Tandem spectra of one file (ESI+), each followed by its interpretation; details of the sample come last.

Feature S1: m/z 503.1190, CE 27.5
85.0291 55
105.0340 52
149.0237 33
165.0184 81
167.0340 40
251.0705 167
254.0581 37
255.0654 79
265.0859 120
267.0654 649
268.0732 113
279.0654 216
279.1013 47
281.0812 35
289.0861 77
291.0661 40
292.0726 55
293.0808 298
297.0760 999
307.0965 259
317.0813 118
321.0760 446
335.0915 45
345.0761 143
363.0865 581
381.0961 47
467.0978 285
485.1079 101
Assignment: Main product ions: 297.0760 C17H13O5+, 267.0654 C16H11O4+. Composition C24H23O12+; not identified further.

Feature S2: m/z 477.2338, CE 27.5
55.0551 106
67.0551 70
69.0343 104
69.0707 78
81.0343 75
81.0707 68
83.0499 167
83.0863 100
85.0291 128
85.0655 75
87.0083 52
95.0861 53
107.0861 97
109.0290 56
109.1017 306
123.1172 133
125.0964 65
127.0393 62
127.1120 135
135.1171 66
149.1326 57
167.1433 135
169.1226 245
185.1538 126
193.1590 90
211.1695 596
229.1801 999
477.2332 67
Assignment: Assigned ions: 229.1801 C13H25O3+, 211.1695 C13H23O2+, 169.1226 C10H17O2+, 127.1120 C8H15O+, 109.1017 C8H13+, 83.0499 C5H7O+. Composition C22H37O11+; not identified further.

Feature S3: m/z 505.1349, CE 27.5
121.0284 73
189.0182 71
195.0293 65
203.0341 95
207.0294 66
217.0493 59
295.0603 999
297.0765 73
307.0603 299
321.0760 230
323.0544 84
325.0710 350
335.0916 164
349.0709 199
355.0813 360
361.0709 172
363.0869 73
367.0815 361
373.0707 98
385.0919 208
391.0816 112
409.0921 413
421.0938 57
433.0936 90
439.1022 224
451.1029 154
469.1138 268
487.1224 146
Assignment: Assigned ions: 409.0921 C22H17O8+, 367.0815 C20H15O7+, 355.0813 C19H15O7+, 325.0710 C18H13O6+, 307.0603 C18H11O5+, 295.0603 C17H11O5+. C24H25O12+; most likely C24H24O12 as [M+H]+. No structure assigned.

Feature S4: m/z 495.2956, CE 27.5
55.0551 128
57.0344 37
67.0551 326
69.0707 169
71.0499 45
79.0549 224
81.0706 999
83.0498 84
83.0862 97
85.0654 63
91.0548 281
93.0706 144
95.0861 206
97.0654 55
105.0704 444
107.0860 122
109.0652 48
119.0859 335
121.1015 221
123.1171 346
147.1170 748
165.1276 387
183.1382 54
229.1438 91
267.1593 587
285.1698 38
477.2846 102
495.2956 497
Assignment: Fragment formulas: 147.1170 C11H15+, 81.0706 C6H9+. Composition C27H43O8+; not identified further.

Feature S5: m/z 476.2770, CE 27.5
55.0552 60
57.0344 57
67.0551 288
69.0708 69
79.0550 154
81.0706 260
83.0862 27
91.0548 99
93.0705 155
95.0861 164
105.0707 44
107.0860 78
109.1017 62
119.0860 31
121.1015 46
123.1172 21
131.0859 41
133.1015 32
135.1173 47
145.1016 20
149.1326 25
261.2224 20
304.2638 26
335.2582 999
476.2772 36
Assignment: Assigned ions: 335.2582 C21H35O3+, 95.0861 C7H11+, 93.0705 C7H9+, 81.0706 C6H9+, 79.0550 C6H7+, 67.0551 C5H7+. Level 3: LPE 18:3 | C23H42NO7P | [M+H]+.

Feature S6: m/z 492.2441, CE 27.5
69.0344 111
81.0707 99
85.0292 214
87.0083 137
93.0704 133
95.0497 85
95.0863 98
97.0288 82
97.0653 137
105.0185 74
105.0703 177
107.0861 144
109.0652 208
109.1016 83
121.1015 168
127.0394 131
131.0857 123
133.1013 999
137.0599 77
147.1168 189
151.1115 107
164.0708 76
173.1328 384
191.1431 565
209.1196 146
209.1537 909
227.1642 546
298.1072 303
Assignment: Peaks explained: 227.1642 C13H23O3+, 209.1537 C13H21O2+, 191.1431 C13H19O+, 133.1013 C10H13+. C22H38NO11+; most likely C22H34O11 as [M+NH4]+. No structure assigned.

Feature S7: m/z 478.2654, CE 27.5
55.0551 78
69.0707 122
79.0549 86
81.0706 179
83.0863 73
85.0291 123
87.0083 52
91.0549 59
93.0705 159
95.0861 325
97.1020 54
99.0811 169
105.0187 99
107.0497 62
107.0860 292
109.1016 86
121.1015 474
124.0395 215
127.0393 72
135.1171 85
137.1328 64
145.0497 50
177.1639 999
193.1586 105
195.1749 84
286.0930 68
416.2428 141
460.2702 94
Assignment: Fragment formulas: 177.1639 C13H21+, 121.1015 C9H13+, 107.0860 C8H11+, 95.0861 C7H11+. Composition C22H40NO10+; not identified further.

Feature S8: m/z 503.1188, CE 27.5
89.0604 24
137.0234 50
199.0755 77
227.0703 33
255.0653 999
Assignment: Main product ions: 255.0653 C15H11O4+, 199.0755 C13H11O2+, 137.0234 C7H5O3+. Composition C24H23O12+; not identified further.

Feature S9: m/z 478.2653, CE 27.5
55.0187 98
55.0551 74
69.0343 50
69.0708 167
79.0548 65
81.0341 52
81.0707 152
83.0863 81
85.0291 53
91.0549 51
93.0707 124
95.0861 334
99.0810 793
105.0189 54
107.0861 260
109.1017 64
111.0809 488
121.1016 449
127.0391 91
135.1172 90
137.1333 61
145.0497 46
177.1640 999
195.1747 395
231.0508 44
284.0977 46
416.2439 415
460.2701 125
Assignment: C22H40NO10+; most likely C22H36O10 as [M+NH4]+. No structure assigned.

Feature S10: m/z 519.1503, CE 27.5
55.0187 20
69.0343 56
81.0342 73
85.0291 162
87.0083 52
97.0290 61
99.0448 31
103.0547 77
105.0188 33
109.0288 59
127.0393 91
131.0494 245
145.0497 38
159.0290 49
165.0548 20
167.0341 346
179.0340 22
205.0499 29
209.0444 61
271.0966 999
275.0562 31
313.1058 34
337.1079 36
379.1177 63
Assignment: Peaks explained: 271.0966 C16H15O4+, 167.0341 C8H7O4+, 131.0494 C9H7O+, 127.0393 C6H7O3+, 103.0547 C8H7+, 85.0291 C4H5O2+. C25H27O12+; most likely C25H26O12 as [M+H]+. No structure assigned.
Possible structures for C25H26O12 [M+H]+ (probability): COc1cc2c(c(OC3OC(COC(=O)CC(=O)O)C(O)C(O)C3O)c1)C(=O)CC(c1ccccc1)O2 (in silico) (19%); none of these (81%)

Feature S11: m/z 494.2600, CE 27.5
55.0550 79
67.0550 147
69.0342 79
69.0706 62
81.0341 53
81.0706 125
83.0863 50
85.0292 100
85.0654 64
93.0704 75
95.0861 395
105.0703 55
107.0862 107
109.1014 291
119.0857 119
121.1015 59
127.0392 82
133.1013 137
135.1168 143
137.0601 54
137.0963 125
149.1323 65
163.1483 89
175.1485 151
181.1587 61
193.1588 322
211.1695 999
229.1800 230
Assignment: C22H40NO11+; most likely C22H36O11 as [M+NH4]+. No structure assigned.

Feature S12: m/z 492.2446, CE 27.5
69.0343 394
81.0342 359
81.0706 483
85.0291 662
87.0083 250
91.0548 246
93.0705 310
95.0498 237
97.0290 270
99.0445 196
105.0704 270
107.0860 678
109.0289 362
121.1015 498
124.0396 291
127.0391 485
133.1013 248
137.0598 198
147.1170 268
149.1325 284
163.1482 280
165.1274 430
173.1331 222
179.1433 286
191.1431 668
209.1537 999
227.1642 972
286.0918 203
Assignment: Main product ions: 227.1642 C13H23O3+, 209.1537 C13H21O2+, 107.0860 C8H11+. Composition C22H38NO11+; not identified further.

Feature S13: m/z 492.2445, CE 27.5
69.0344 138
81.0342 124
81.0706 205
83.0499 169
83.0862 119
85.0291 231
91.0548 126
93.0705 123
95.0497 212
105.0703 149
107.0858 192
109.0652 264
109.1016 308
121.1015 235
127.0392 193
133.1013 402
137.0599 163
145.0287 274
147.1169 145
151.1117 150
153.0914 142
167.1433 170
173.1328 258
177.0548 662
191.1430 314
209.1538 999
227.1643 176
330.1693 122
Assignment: Peaks explained: 209.1538 C13H21O2+, 191.1430 C13H19O+, 177.0548 C10H9O3+, 133.1013 C10H13+. C22H38NO11+; most likely C22H34O11 as [M+NH4]+. No structure assigned.

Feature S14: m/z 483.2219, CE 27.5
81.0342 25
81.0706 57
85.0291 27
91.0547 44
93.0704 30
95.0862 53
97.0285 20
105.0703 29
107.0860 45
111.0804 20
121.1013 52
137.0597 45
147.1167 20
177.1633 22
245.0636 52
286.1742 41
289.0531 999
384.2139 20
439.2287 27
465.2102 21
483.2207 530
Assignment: Fragment formulas: 289.0531 C9H14NaO9+, 95.0862 C7H11+, 81.0706 C6H9+. C22H36NaO10+; most likely C22H36O10 as [M+Na]+. No structure assigned.

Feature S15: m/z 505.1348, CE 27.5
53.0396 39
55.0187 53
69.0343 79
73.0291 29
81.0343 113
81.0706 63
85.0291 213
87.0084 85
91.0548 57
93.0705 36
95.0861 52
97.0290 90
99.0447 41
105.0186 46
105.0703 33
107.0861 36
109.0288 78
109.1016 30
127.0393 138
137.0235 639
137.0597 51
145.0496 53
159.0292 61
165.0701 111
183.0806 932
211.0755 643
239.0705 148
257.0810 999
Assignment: Assigned ions: 257.0810 C15H13O4+, 183.0806 C13H11O+. Composition C24H25O12+; not identified further.

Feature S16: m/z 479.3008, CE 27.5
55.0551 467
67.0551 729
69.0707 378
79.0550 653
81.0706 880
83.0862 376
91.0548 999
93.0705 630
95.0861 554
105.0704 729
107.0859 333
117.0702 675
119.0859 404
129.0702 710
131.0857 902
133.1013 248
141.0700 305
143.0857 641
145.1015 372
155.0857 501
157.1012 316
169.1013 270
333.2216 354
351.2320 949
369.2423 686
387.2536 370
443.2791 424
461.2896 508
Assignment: Fragments: 351.2320 C24H31O2+, 91.0548 C7H7+. Composition C27H43O7+; not identified further.

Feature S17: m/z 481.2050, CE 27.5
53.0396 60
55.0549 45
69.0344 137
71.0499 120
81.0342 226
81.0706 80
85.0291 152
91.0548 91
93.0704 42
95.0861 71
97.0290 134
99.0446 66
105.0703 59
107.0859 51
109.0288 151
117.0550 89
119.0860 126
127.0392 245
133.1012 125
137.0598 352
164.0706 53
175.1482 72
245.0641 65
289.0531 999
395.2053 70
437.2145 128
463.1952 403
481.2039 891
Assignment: C22H34NaO10+; most likely C22H34O10 as [M+Na]+. No structure assigned.

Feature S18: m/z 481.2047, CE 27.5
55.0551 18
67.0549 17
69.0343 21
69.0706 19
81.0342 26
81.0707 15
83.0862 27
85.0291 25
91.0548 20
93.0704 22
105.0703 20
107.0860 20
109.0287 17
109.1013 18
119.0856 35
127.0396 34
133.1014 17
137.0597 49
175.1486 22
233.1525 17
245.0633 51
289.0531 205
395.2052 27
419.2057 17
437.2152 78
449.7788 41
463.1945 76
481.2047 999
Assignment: Main product ions: 463.1945 C22H32NaO9+, 437.2152 C21H34NaO8+, 289.0531 C9H14NaO9+. C22H34NaO10+; most likely C22H34O10 as [M+Na]+. No structure assigned.

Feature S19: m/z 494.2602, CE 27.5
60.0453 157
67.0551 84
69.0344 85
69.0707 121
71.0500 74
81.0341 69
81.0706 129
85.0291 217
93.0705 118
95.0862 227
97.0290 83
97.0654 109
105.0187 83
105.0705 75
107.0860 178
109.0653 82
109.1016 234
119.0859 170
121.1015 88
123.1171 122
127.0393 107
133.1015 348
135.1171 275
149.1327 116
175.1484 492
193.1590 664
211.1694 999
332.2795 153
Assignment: Main product ions: 211.1694 C13H23O2+, 193.1590 C13H21O+, 175.1484 C13H19+, 135.1171 C10H15+, 133.1015 C10H13+, 109.1016 C8H13+. C22H40NO11+; most likely C22H36O11 as [M+NH4]+. No structure assigned.

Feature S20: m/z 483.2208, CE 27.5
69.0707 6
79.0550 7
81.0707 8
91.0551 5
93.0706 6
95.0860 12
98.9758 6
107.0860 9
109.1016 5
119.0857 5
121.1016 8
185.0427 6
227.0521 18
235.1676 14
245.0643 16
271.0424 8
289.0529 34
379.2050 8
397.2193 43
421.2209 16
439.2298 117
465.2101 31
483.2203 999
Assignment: Fragment formulas: 439.2298 C21H36NaO8+, 397.2193 C19H34NaO7+, 289.0529 C9H14NaO9+. C22H36NaO10+; most likely C22H36O10 as [M+Na]+. No structure assigned.

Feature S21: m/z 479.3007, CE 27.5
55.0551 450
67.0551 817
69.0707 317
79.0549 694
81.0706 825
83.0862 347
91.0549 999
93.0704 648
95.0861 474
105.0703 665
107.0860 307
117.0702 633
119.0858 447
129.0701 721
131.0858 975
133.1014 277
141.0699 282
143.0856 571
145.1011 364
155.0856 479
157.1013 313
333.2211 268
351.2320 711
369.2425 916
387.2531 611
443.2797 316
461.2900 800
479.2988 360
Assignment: Main product ions: 369.2425 C24H33O3+, 131.0858 C10H11+, 91.0549 C7H7+. Composition C27H43O7+; not identified further.

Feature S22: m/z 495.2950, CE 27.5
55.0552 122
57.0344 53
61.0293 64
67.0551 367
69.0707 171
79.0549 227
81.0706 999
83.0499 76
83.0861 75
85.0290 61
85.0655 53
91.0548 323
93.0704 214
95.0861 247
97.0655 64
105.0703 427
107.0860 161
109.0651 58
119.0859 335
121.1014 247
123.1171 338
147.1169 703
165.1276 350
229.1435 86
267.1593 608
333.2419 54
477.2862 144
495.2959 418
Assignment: Peaks explained: 147.1169 C11H15+, 81.0706 C6H9+. Composition C27H43O8+; not identified further.

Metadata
Species named by the depositors: Erythrina variegata
MS platform: Q Exactive
Study: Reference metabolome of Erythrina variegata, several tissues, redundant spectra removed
